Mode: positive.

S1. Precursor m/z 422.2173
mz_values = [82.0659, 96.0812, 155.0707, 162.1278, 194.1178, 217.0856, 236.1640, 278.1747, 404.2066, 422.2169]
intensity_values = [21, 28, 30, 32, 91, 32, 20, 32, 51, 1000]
annotation = ["C5H8N+", "C6H10N+", "C8H11O3+", "C11H16N+", "C11H16NO2+", "C13H13O3+", "C14H22NO2+", "C16H24NO3+", "C22H30NO6+ loss of H2O", "C22H32NO7+ (precursor)"]
Best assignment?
Likely formula C22H31NO7 ([M+H]+, ion C22H32NO7+). Collision energy 27.5.

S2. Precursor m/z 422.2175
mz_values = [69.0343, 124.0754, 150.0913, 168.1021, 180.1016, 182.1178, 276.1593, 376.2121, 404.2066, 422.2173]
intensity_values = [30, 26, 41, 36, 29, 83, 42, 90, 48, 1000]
annotation = ["C4H5O+", "C7H10NO+", "C9H12NO+", "C9H14NO2+", "C10H14NO2+", "C10H16NO2+", "C16H22NO3+", "C21H30NO5+ loss of CH2O2", "C22H30NO6+ loss of H2O", "C22H32NO7+ (precursor)"]
What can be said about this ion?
Likely formula C22H31NO7 ([M+H]+, ion C22H32NO7+). Collision energy 27.5.

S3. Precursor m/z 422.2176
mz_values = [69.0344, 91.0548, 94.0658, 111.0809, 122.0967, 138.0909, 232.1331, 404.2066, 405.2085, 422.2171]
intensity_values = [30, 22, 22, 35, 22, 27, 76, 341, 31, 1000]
annotation = ["C4H5O+", "C7H7+", "C6H8N+", "C7H11O+", "C8H12N+", "C8H12NO+", "C14H18NO2+", "C22H30NO6+ loss of H2O", "", "C22H32NO7+ (precursor)"]
What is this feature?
Likely formula C22H31NO7 ([M+H]+, ion C22H32NO7+). Collision energy 27.5.

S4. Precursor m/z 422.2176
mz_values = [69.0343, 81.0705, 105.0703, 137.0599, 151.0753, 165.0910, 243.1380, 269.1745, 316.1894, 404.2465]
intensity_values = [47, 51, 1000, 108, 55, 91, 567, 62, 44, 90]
annotation = ["C4H5O+", "C6H9+", "C8H9+", "C8H9O2+", "C9H11O2+", "C10H13O2+", "C16H19O2+", "C15H25O4+", "", ""]
Annotation?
Likely formula C22H28O7 ([M+NH4]+, ion C22H32NO7+). Collision energy 27.5.

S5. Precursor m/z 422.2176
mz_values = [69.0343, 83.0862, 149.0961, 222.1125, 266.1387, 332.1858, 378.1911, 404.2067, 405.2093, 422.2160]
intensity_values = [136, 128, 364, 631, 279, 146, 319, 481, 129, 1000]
annotation = ["C4H5O+", "C6H11+", "C10H13O+", "C12H16NO3+", "C14H20NO4+", "C19H26NO4+ loss of C3H6O3", "C20H28NO6+ loss of C2H4O", "C22H30NO6+ loss of H2O", "", "C22H32NO7+ (precursor)"]
Identity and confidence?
Likely formula C22H31NO7 ([M+H]+, ion C22H32NO7+). Collision energy 27.5.

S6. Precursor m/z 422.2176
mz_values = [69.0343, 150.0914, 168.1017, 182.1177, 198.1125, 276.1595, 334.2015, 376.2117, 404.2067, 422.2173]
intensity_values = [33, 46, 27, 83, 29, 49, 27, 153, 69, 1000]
annotation = ["C4H5O+", "C9H12NO+", "C9H14NO2+", "C10H16NO2+", "C10H16NO3+", "C16H22NO3+", "C19H28NO4+ loss of C3H4O3", "C21H30NO5+ loss of CH2O2", "C22H30NO6+ loss of H2O", "C22H32NO7+ (precursor)"]
What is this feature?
Likely formula C22H31NO7 ([M+H]+, ion C22H32NO7+). Collision energy 27.5.

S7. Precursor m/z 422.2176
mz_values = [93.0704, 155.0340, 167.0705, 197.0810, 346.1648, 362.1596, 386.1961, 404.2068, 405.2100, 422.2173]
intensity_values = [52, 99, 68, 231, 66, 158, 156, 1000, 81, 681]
annotation = ["C7H9+", "C7H7O4+", "C9H11O3+", "C10H13O4+", "C19H24NO5+ loss of C3H8O2", "C19H24NO6+ loss of C3H8O", "C22H28NO5+ loss of 2 H2O", "C22H30NO6+ loss of H2O", "", "C22H32NO7+ (precursor)"]
Which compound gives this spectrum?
Likely formula C22H31NO7 ([M+H]+, ion C22H32NO7+). Collision energy 27.5.

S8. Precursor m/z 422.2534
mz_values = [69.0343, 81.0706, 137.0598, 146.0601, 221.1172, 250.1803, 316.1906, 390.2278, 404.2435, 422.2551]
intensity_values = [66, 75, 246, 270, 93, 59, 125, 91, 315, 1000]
annotation = ["C4H5O+", "C6H9+", "C8H9O2+", "C9H8NO+", "C13H17O3+", "C15H24NO2+", "C19H26NO3+", "C22H32NO5+ loss of CH4O", "C23H34NO5+ loss of H2O", "C23H36NO6+ (precursor)"]
What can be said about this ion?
Likely formula C23H35NO6 ([M+H]+, ion C23H36NO6+). Collision energy 27.5.

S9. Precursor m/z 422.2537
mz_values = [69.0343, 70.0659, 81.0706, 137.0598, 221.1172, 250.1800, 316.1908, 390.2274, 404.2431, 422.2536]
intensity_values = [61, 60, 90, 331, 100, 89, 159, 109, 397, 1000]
annotation = ["C4H5O+", "C4H8N+", "C6H9+", "C8H9O2+", "C13H17O3+", "C15H24NO2+", "C19H26NO3+", "C22H32NO5+ loss of CH4O", "C23H34NO5+ loss of H2O", "C23H36NO6+ (precursor)"]
What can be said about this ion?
Likely formula C23H35NO6 ([M+H]+, ion C23H36NO6+). Collision energy 27.5.

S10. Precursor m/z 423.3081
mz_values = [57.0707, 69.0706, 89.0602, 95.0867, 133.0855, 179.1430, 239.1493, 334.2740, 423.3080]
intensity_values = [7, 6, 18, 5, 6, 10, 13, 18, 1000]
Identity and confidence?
No annotation. Collision energy 27.5.

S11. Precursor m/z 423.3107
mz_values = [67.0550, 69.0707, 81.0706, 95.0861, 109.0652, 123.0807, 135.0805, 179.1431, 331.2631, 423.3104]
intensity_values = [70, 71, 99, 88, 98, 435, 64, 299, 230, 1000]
annotation = ["C5H7+", "C5H9+", "C6H9+", "C7H11+", "C7H9O+", "C8H11O+", "C9H11O+", "C12H19O+", "C22H35O2+ loss of C3H8O3", "C25H43O5+ (precursor)"]
What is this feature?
Ion formula C25H43O5+; adduct and structure open. Collision energy 27.5.

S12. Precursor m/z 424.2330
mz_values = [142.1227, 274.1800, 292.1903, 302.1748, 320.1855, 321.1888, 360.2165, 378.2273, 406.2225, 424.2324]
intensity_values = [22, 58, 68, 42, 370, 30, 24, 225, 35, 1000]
annotation = ["C8H16NO+", "C17H24NO2+", "C17H26NO3+", "C18H24NO3+", "C18H26NO4+", "", "C21H30NO4+ loss of CH2O2 + H2O", "C21H32NO5+ loss of CH2O2", "C22H32NO6+ loss of H2O", "C22H34NO7+ (precursor)"]
Annotation?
Likely formula C22H33NO7 ([M+H]+, ion C22H34NO7+). Collision energy 27.5.

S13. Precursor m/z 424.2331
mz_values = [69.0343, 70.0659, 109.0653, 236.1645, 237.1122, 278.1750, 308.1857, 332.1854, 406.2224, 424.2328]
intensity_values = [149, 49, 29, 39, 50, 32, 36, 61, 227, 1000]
annotation = ["C4H5O+", "C4H8N+", "C7H9O+", "C14H22NO2+", "C13H17O4+", "C16H24NO3+", "C17H26NO4+", "C19H26NO4+ loss of C3H8O3", "C22H32NO6+ loss of H2O", "C22H34NO7+ (precursor)"]
Annotation?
Likely formula C22H33NO7 ([M+H]+, ion C22H34NO7+). Collision energy 27.5.

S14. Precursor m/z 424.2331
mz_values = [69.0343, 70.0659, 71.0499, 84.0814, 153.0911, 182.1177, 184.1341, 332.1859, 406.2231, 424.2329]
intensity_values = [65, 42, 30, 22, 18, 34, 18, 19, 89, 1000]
annotation = ["C4H5O+", "C4H8N+", "C4H7O+", "C5H10N+", "C9H13O2+", "C10H16NO2+", "C10H18NO2+", "C19H26NO4+ loss of C3H8O3", "C22H32NO6+ loss of H2O", "C22H34NO7+ (precursor)"]
Best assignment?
Likely formula C22H33NO7 ([M+H]+, ion C22H34NO7+). Collision energy 27.5.

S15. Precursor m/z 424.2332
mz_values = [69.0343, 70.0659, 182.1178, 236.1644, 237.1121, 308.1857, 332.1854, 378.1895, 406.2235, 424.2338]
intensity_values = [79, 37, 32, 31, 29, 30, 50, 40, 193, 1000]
annotation = ["C4H5O+", "C4H8N+", "C10H16NO2+", "C14H22NO2+", "C13H17O4+", "C17H26NO4+", "C19H26NO4+ loss of C3H8O3", "", "C22H32NO6+ loss of H2O", "C22H34NO7+ (precursor)"]
Annotation?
Likely formula C22H33NO7 ([M+H]+, ion C22H34NO7+). Collision energy 27.5.

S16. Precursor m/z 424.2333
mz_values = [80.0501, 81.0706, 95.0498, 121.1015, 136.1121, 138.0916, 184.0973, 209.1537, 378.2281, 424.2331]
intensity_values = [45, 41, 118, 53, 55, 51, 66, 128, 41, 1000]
annotation = ["C5H6N+", "C6H9+", "C6H7O+", "C9H13+", "C9H14N+", "C8H12NO+", "C9H14NO3+", "C13H21O2+", "C21H32NO5+ loss of CH2O2", "C22H34NO7+ (precursor)"]
Best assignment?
Likely formula C22H33NO7 ([M+H]+, ion C22H34NO7+). Collision energy 27.5.

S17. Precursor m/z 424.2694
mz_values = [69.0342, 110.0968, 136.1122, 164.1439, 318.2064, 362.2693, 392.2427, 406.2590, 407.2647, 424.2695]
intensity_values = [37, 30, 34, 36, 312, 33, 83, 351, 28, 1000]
annotation = ["C4H5O+", "C7H12N+", "C9H14N+", "C11H18N+", "C19H28NO3+", "C22H36NO3+ loss of CH2O3", "C22H34NO5+ loss of CH4O", "C23H36NO5+ loss of H2O", "", "C23H38NO6+ (precursor)"]
Annotation?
Ion formula C23H38NO6+; adduct and structure open. Collision energy 27.5.

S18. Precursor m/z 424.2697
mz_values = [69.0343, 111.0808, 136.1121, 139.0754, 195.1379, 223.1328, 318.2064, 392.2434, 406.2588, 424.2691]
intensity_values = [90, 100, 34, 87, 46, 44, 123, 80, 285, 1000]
annotation = ["C4H5O+", "C7H11O+", "C9H14N+", "C8H11O2+", "C12H19O2+", "C13H19O3+", "C19H28NO3+", "C22H34NO5+ loss of CH4O", "C23H36NO5+ loss of H2O", "C23H38NO6+ (precursor)"]
Identity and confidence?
Ion formula C23H38NO6+; adduct and structure open. Collision energy 27.5.

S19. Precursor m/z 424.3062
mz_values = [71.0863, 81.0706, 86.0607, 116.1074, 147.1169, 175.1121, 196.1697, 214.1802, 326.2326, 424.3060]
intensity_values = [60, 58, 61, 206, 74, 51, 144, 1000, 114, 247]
annotation = ["C5H11+", "C6H9+", "C4H8NO+", "C6H14NO+", "C11H15+", "C12H15O+", "C12H22NO+", "C12H24NO2+", "C18H32NO4+ loss of C6H10O", "C24H42NO5+ (precursor)"]
Identity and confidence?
Ion formula C24H42NO5+; adduct and structure open. Collision energy 27.5.

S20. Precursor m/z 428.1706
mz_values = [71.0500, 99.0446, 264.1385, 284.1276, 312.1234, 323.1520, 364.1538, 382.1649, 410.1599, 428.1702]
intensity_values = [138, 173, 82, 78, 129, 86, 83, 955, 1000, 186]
annotation = ["C4H7O+", "C5H7O2+", "C18H18NO+", "C17H18NO3+", "C18H18NO4+", "", "C22H22NO4+ loss of CH2O2 + H2O", "C22H24NO5+ loss of CH2O2", "C23H24NO6+ loss of H2O", "C23H26NO7+ (precursor)"]
Best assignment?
Likely formula C23H25NO7 ([M+H]+, ion C23H26NO7+). Collision energy 27.5.

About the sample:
Study organism: Stemona japonica
Acquired on: Q Exactive
Title: Reference metabolome of Stemona japonica, several tissues, redundant spectra removed
